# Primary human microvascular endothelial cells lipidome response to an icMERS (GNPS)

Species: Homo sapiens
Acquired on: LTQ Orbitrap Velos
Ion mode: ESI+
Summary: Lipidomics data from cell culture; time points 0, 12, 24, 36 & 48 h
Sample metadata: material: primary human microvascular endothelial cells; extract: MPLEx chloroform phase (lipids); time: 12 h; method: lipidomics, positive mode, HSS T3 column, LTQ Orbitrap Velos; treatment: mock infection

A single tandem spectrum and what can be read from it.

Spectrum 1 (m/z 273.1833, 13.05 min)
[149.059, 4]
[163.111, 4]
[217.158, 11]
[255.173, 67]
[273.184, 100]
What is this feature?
The ion is C18H25O2+. Estimated probability 1.00.
Peaks:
  149.059 = C9H9O2+
  163.111 = C11H15O+
  217.158 = C15H21O+ (C3H4O lost)
  255.173 = C18H23O+ (H2O lost)
  273.184 = C18H25O2+ precursor
